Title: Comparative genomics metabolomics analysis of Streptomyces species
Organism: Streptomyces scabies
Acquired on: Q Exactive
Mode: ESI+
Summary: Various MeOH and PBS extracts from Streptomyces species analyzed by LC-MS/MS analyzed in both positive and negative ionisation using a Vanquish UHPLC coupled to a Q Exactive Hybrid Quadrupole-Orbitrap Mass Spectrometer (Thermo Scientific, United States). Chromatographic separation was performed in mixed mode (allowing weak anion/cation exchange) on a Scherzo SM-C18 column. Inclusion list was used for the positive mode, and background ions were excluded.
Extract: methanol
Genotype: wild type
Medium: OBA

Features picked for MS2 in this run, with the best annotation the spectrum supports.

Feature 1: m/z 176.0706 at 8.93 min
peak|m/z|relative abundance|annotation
1|79.055|127|C6H7+
2|81.070|93|
3|91.055|392|C7H7+
4|92.058|107|
5|93.070|162|C7H9+
6|94.066|94|C6H8N+
7|105.070|115|C8H9+
8|107.086|95|
9|108.045|132|C6H6NO+
10|108.089|125|
11|117.058|125|C8H7N+•
12|118.065|715|C8H8N+
13|118.073|90|
14|119.049|404|C8H7O+
15|119.069|242|
16|120.072|409|
17|122.060|187|C7H8NO+
18|130.065|999|C9H8N+
19|131.069|268|
20|132.045|257|C8H6NO+
21|132.072|964|
22|132.081|224|C9H10N+
23|132.089|126|
24|134.060|157|C8H8NO+
25|134.105|96|
26|136.039|387|C7H6NO2+
27|136.076|418|
28|136.112|227|
29|146.032|186|
30|149.047|183|C8H7NO2+•
31|150.054|399|C8H8NO2+
32|150.091|299|
33|158.060|232|C10H8NO+
34|160.066|468|
35|160.076|899|
36|160.120|121|
Ion formula C10H10NO2+; adduct and structure open. May be an in-source fragment.

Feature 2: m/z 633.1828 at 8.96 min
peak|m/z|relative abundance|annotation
1|71.013|85|C3H3O2+
2|73.029|176|C3H5O2+
3|85.029|191|C4H5O2+
4|91.054|40|C7H7+
5|97.029|402|C5H5O2+
6|115.039|317|C5H7O3+
7|119.049|59|C8H7O+
8|123.044|67|C7H7O2+
9|137.060|116|C8H9O2+
10|147.044|59|C9H7O2+
11|151.039|65|C8H7O3+
12|175.039|137|C10H7O3+
13|177.018|39|
14|177.055|43|C10H9O3+
15|181.050|52|C9H9O4+
16|187.039|36|
17|191.034|48|C10H7O4+
18|193.050|128|C10H9O4+
19|201.054|52|C12H9O3+
20|205.049|110|C11H9O4+
21|245.045|37|
22|256.073|61|
23|299.091|359|C17H15O5+
24|308.068|255|C18H12O5+•
25|309.074|41|
26|311.091|76|C18H15O5+
27|323.092|103|C19H15O5+
28|325.107|192|C19H17O5+
29|326.078|290|C18H14O6+•
30|349.107|42|C21H17O5+
31|351.086|999|C20H15O6+
32|367.116|39|
33|369.097|969|C20H17O7+
34|465.117|44|
35|483.129|99|C25H23O10+
36|501.139|548|C25H25O11+
Ion formula C30H33O15+; adduct and structure open.

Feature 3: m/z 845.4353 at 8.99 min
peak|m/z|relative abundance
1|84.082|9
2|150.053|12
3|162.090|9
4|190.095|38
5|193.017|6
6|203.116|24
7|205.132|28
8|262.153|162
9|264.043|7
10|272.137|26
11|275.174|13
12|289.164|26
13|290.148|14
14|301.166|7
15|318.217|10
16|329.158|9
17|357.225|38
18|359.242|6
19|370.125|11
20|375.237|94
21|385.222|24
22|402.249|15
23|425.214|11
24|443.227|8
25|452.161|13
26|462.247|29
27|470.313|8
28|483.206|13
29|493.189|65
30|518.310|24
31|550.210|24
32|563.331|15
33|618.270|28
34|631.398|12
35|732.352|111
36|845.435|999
Not annotated.

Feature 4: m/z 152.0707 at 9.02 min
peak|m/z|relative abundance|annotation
1|79.055|20|
2|92.050|49|C6H6N+
3|93.058|49|
4|96.081|24|
5|96.089|24|
6|107.049|23|
7|108.081|33|
8|110.060|999|C6H8NO+
9|111.044|29|
10|120.045|100|C7H6NO+
11|134.060|71|C8H8NO+
12|135.044|43|C8H7O2+
13|137.047|991|C7H7NO2+•
14|152.071|928|C8H10NO2+ precursor
Ion formula C8H10NO2+; adduct and structure open. Likely class: Benzene and substituted derivatives.

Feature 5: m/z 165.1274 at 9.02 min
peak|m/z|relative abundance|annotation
1|79.055|68|C6H7+
2|81.071|127|C6H9+
3|91.055|115|C7H7+
4|93.070|543|C7H9+
5|95.014|31|
6|95.050|80|C6H7O+
7|95.086|152|C7H11+
8|105.070|114|C8H9+
9|107.050|17|
10|107.086|357|C8H11+
11|109.065|170|C7H9O+
12|109.102|853|C8H13+
13|111.081|56|C7H11O+
14|119.086|135|C9H11+
15|121.102|79|C9H13+
16|123.045|19|
17|123.081|169|C8H11O+
18|123.117|62|C9H15+
19|137.096|144|C9H13O+
20|137.133|37|C10H17+
21|147.080|29|
22|147.117|106|C11H15+
23|165.127|999|C11H17O+ precursor
Ion formula C11H17O+; adduct and structure open.

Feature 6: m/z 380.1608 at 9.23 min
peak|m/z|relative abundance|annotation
1|79.055|34|
2|81.070|48|C6H9+
3|91.055|96|C7H7+
4|93.070|68|C7H9+
5|95.086|43|C7H11+
6|105.070|42|C8H9+
7|107.049|107|C7H7O+
8|107.086|35|
9|120.045|83|C7H6NO+
10|132.045|139|C8H6NO+
11|135.081|36|
12|146.060|152|C9H8NO+
13|148.076|195|C9H10NO+
14|161.047|41|
15|171.056|90|C10H7N2O+
16|172.060|47|C7H10NO4+
17|174.055|412|C10H8NO2+
18|176.071|999|C10H10NO2+
19|189.103|65|C11H13N2O+
20|207.113|36|
21|217.097|472|C12H13N2O2+
22|218.118|41|C13H16NO2+
23|245.092|741|C13H13N2O3+
24|276.102|32|
25|287.103|198|C15H15N2O4+
26|307.144|50|C19H19N2O2+
27|318.241|35|
28|336.180|34|
29|344.187|36|
30|344.258|43|
31|349.118|33|
32|362.153|38|
33|362.196|91|
34|362.269|109|
35|363.134|44|C21H19N2O4+
36|380.165|181|C21H22N3O4+ precursor
Ion formula probably C21H22N3O4+.

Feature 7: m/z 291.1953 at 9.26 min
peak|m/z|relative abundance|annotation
1|79.055|439|C6H7+
2|81.070|676|C6H9+
3|83.086|216|C6H11+
4|91.055|426|C7H7+
5|93.070|636|C7H9+
6|95.050|475|C6H7O+
7|95.086|917|C7H11+
8|97.065|197|C6H9O+
9|105.070|499|C8H9+
10|107.086|632|C8H11+
11|109.065|226|C7H9O+
12|109.102|505|C8H13+
13|111.081|224|
14|117.070|204|C9H9+
15|119.086|492|C9H11+
16|121.065|155|C8H9O+
17|121.101|392|C9H13+
18|123.081|302|C8H11O+
19|125.096|313|C8H13O+
20|131.086|325|C10H11+
21|133.101|400|C10H13+
22|135.080|333|C9H11O+
23|135.117|224|C10H15+
24|137.096|275|C9H13O+
25|145.101|408|C11H13+
26|147.117|309|C11H15+
27|149.096|365|C10H13O+
28|151.112|509|C10H15O+
29|159.117|258|C12H15+
30|163.112|298|C11H15O+
31|165.127|165|
32|173.133|187|C13H17+
33|177.127|182|
34|239.179|160|
35|257.190|270|
36|275.200|999|
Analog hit: FA 18:2;O3 | [M+H-2H2O]+ | delta -2.0157 | -H2. 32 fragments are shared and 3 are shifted. That gives C18H27O3+. Treat the relationship as a lead only.

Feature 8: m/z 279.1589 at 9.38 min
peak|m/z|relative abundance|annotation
1|71.013|22|
2|79.055|39|
3|81.070|50|C6H9+
4|83.013|90|C4H3O2+
5|83.086|143|C6H11+
6|91.055|32|
7|93.070|131|C7H9+
8|95.050|22|
9|95.086|50|C7H11+
10|97.029|164|C5H5O2+
11|97.065|143|C6H9O+
12|107.086|39|
13|111.081|93|C7H11O+
14|121.065|42|C8H9O+
15|123.080|57|C8H11O+
16|125.060|212|C7H9O2+
17|127.039|37|
18|135.080|34|
19|141.054|221|C7H9O3+
20|141.091|21|
21|151.075|36|
22|153.054|119|C8H9O3+
23|167.070|55|C9H11O3+
24|168.078|28|
25|169.086|658|C9H13O3+
26|197.081|999|C10H13O4+
27|219.057|31|
28|238.177|40|
29|261.148|55|C16H21O3+
30|279.158|68|C16H23O4+ precursor
Ion C16H23O4+, likely [M+H]+ of C16H22O4; structure open.

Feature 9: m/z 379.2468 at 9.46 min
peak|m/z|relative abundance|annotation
1|79.055|40|C6H7+
2|81.071|52|C6H9+
3|88.022|29|
4|91.055|136|C7H7+
5|93.070|57|C7H9+
6|95.050|28|
7|95.086|65|C7H11+
8|97.065|33|
9|99.045|30|
10|99.056|34|
11|105.070|69|C8H9+
12|107.086|308|C8H11+
13|109.065|229|C7H9O+
14|109.102|67|C8H13+
15|111.081|35|
16|113.060|31|
17|117.070|33|
18|119.086|63|C9H11+
19|121.065|32|
20|121.101|81|C9H13+
21|123.081|88|C8H11O+
22|125.060|999|C7H9O2+
23|125.096|28|
24|135.081|719|C9H11O+
25|137.096|82|C9H13O+
26|139.075|62|C8H11O2+
27|142.086|37|
28|147.080|43|C10H11O+
29|149.060|33|
30|159.059|55|
31|165.091|679|C10H13O2+
32|165.127|29|
33|167.107|33|
34|193.122|83|C12H17O2+
35|197.117|41|C11H17O3+
36|379.247|539|C22H35O5+ precursor
Ion formula probably C22H35O5+.

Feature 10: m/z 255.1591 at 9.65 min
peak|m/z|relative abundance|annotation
1|79.055|368|C6H7+
2|81.071|877|C6H9+
3|83.050|256|C5H7O+
4|83.086|228|C6H11+
5|85.102|340|C6H13+
6|91.055|430|C7H7+
7|93.070|423|C7H9+
8|95.050|226|C6H7O+
9|95.086|962|C7H11+
10|97.065|411|C6H9O+
11|99.081|232|C6H11O+
12|105.070|412|C8H9+
13|107.086|332|C8H11+
14|109.065|282|C7H9O+
15|109.102|370|C8H13+
16|111.044|231|C6H7O2+
17|113.096|447|C7H13O+
18|117.070|294|C9H9+
19|119.086|382|C9H11+
20|129.070|263|C10H9+
21|131.086|495|C10H11+
22|133.101|330|C10H13+
23|139.039|264|C7H7O3+
24|143.086|283|C11H11+
25|145.101|999|C11H13+
26|157.101|316|C12H13+
27|159.117|450|C12H15+
28|161.133|277|C12H17+
29|169.101|260|C13H13+
30|171.117|345|C13H15+
31|183.117|335|C14H15+
32|185.133|239|
33|193.159|848|C13H21O+
34|197.133|249|
35|221.154|807|
36|239.181|498|
Ion formula C14H23O4+; adduct and structure open.

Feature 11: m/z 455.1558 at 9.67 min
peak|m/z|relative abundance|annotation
1|81.070|23|
2|86.097|28|
3|93.070|21|
4|95.086|25|
5|100.040|22|C4H6NO2+
6|107.050|125|C7H7O+ hydroxybenzyl
7|107.086|29|
8|113.071|21|C5H9N2O+
9|119.086|23|
10|125.071|95|C6H9N2O+
11|148.076|107|C9H10NO+
12|150.091|55|C9H12NO+
13|160.076|109|C10H10NO+
14|162.091|21|C10H12NO+
15|163.050|38|C8H7N2O2+ (piece *c1c[nH]c2cccc([N+](=O)[O-])c12)
16|175.050|30|C9H7N2O2+ (piece *Cc1c[nH]c2cccc([N+](=O)[O-])c12)
17|176.071|155|C10H10NO2+
18|186.042|49|
19|188.071|280|C11H10NO2+
20|191.045|180|C9H7N2O3+
21|191.118|70|C11H15N2O+
22|199.074|23|
23|216.078|22|
24|217.100|62|
25|219.113|205|C12H15N2O2+
26|231.113|25|C13H15N2O2+
27|234.087|66|
28|241.097|25|C14H13N2O2+
29|245.092|94|C13H13N2O3+
30|247.108|999|C13H15N2O3+
31|259.108|129|C14H15N2O3+
32|391.140|22|
33|409.153|21|
34|419.135|78|C22H19N4O5+
35|437.146|103|C22H21N4O6+
Level 2: 3,4-Dihydroxyphenyl-thaxtomin A | C22H22N4O7 | [M+H]+ | CN1C(=O)C(O)(Cc2ccc(O)c(O)c2)N(C)C(=O)C1Cc1c[nH]c2cccc([N+](=O)[O-])c12

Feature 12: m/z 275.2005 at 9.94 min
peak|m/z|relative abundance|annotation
1|79.055|120|C6H7+
2|81.070|139|C6H9+
3|91.055|221|C7H7+
4|93.070|161|C7H9+
5|95.086|168|C7H11+
6|105.070|330|C8H9+
7|107.086|127|C8H11+
8|109.102|99|C8H13+
9|117.070|101|C9H9+
10|119.086|255|C9H11+
11|121.101|108|C9H13+
12|129.070|39|C10H9+
13|131.086|154|C10H11+
14|133.101|237|C10H13+
15|135.117|54|C10H15+
16|143.086|49|C11H11+
17|145.101|192|C11H13+
18|147.117|235|C11H15+
19|149.096|91|C10H13O+
20|157.101|54|C12H13+
21|159.117|130|C12H15+
22|161.096|61|C11H13O+
23|161.133|75|C12H17+
24|163.112|57|C11H15O+
25|169.101|63|
26|171.117|44|C13H15+
27|173.133|77|C13H17+
28|177.091|56|C11H13O2+
29|183.117|48|
30|187.112|62|C13H15O+
31|188.071|39|
32|215.179|59|C16H23+
33|229.158|39|C16H21O+
34|239.179|91|C18H23+
35|257.190|183|C18H25O+
36|275.201|999|C18H27O2+ precursor
Ion formula C18H27O2+; adduct and structure open. Likely class: Fatty Acyls.

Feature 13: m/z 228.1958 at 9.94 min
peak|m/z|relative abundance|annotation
1|81.070|33|
2|95.086|128|C7H11+
3|97.102|46|C7H13+
4|109.102|57|C8H13+
5|151.148|65|C11H19+
6|186.185|999|C11H24NO+
7|228.196|369|C13H26NO2+ precursor
Ion C13H26NO2+, likely [M+H]+ of C13H25NO2; structure open.
Chance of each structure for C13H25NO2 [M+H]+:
- N-(9-methyl-8-oxodecyl)acetamide, CC(=O)NCCCCCCCC(=O)C(C)C (0.14)
- N-(10-oxoundecyl)acetamide, CC(=O)CCCCCCCCCNC(C)=O (0.13)
- CCCC(O)CC1CCCC(CC(C)=O)N1 (0.12)
- N-(8-oxoundecyl)acetamide, CCCC(=O)CCCCCCCNC(C)=O (0.04)
- not listed (0.57)

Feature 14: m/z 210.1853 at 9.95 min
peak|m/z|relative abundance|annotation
1|70.066|33|
2|73.011|371|
3|79.055|27|
4|81.071|381|C6H9+
5|83.086|79|C6H11+
6|84.081|34|
7|91.022|239|
8|95.086|999|C7H11+
9|97.102|42|C7H13+
10|98.097|37|
11|109.102|339|C8H13+
12|112.076|21|
13|120.045|342|
14|121.029|43|
15|126.092|24|
16|140.107|22|
17|151.076|30|
18|151.148|327|C11H19+
19|168.175|206|C11H22N+
20|210.185|398|C13H24NO+ precursor
Ion formula C13H24NO+; adduct and structure open.

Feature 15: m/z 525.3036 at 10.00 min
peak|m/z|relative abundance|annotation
1|79.055|16|
2|81.071|36|C6H9+
3|91.055|12|
4|93.070|28|C7H9+
5|95.086|42|C7H11+
6|105.070|22|
7|107.086|39|C8H11+
8|109.101|25|C8H13+
9|119.086|20|
10|121.102|19|
11|133.101|22|
12|135.081|15|
13|145.101|16|
14|151.112|13|
15|152.070|24|
16|159.117|13|
17|185.042|214|C6H10NaO5+
18|194.082|22|
19|343.129|21|
20|344.132|41|
21|345.240|138|C20H34NaO3+
22|351.215|15|
23|363.251|619|C20H36NaO4+
24|445.292|25|C25H42NaO5+
25|463.304|55|C25H44NaO6+
26|507.294|52|C26H44NaO8+
27|525.303|999|C26H46NaO9+ precursor
Ion C26H46NaO9+, likely [M+Na]+ of C26H46O9; structure open.

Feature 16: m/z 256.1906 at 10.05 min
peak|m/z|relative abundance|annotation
1|79.055|147|C6H7+
2|81.070|507|C6H9+
3|83.086|191|C6H11+
4|86.097|411|
5|91.055|195|C7H7+
6|93.070|242|C7H9+
7|95.086|999|C7H11+
8|97.102|203|C7H13+
9|98.061|138|
10|105.070|219|C8H9+
11|107.086|161|C8H11+
12|109.102|386|C8H13+
13|117.070|137|C9H9+
14|119.086|194|C9H11+
15|129.070|168|C10H9+
16|131.086|289|C10H11+
17|133.101|129|C10H13+
18|143.084|223|
19|145.101|533|C11H13+
20|151.148|407|C11H19+
21|157.101|232|C12H13+
22|159.117|253|C12H15+
23|169.101|236|
24|169.159|236|C11H21O+
25|171.117|165|C13H15+
26|173.133|149|C13H17+
27|183.117|276|
28|183.149|128|
29|187.112|202|
30|194.154|143|C12H20NO+
31|196.170|158|C12H22NO+
32|197.133|243|
33|197.173|306|
34|211.145|897|
35|212.164|882|C12H22NO2+
36|239.181|424|
Ion formula C14H26NO3+; adduct and structure open.

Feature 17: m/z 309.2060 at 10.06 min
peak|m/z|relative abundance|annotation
1|71.086|170|
2|79.055|498|C6H7+
3|81.070|999|C6H9+
4|83.086|412|C6H11+
5|91.055|445|C7H7+
6|93.070|784|C7H9+
7|95.086|567|C7H11+
8|97.065|201|C6H9O+
9|97.102|221|C7H13+
10|99.081|230|C6H11O+
11|105.070|348|C8H9+
12|107.086|710|C8H11+
13|109.102|254|C8H13+
14|111.081|234|C7H11O+
15|117.070|207|C9H9+
16|119.086|304|C9H11+
17|121.101|388|C9H13+
18|125.096|255|C8H13O+
19|131.086|335|C10H11+
20|133.101|708|C10H13+
21|135.117|262|C10H15+
22|145.101|177|C11H13+
23|147.117|147|C11H15+
24|149.096|195|C10H13O+
25|149.133|345|C11H17+
26|151.112|190|C10H15O+
27|159.117|311|C12H15+
28|163.112|153|C11H15O+
29|167.107|295|C10H15O2+
30|177.127|218|C12H17O+
31|195.138|174|
32|229.195|230|C17H25+
33|247.206|187|C17H27O+
34|257.190|210|
35|275.201|790|
36|293.211|609|
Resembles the [M+H-2H2O]+ spectrum of FA 18:2;O3 (m/z 293.2111); the precursor differs by +O. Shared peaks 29, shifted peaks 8. Ion formula C18H29O4+. Likely change: an extra oxygen (hydroxylated or oxidized form). The scaffold is a hypothesis.

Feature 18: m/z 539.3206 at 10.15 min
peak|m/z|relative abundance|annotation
1|81.071|65|C6H9+
2|85.065|129|C5H9O+
3|93.070|52|C7H9+
4|95.086|63|C7H11+
5|107.086|73|C8H11+
6|113.060|65|C6H9O2+
7|119.086|48|C9H11+
8|121.101|51|C9H13+
9|131.086|47|C10H11+
10|133.101|93|C10H13+
11|137.060|61|C8H9O2+
12|145.101|55|C11H13+
13|177.091|64|C11H13O2+
14|185.132|58|C14H17+
15|189.091|62|C12H13O2+
16|195.117|57|C15H15+
17|197.133|47|C15H17+
18|201.127|58|C14H17O+
19|207.102|165|C12H15O3+
20|211.148|77|C16H19+
21|213.128|66|C15H17O+
22|223.148|88|C17H19+
23|241.159|171|C17H21O+
24|255.174|73|C18H23O+
25|265.159|69|C19H21O+
26|271.169|168|C18H23O2+
27|273.185|99|C18H25O2+
28|283.169|333|C19H23O2+
29|301.180|999|C19H25O3+
30|343.191|55|
31|351.214|86|
32|361.201|93|C21H29O5+
33|377.230|60|
34|379.212|137|C21H31O6+
35|521.314|91|
36|539.314|382|
The ion is best explained as C29H47O9+.
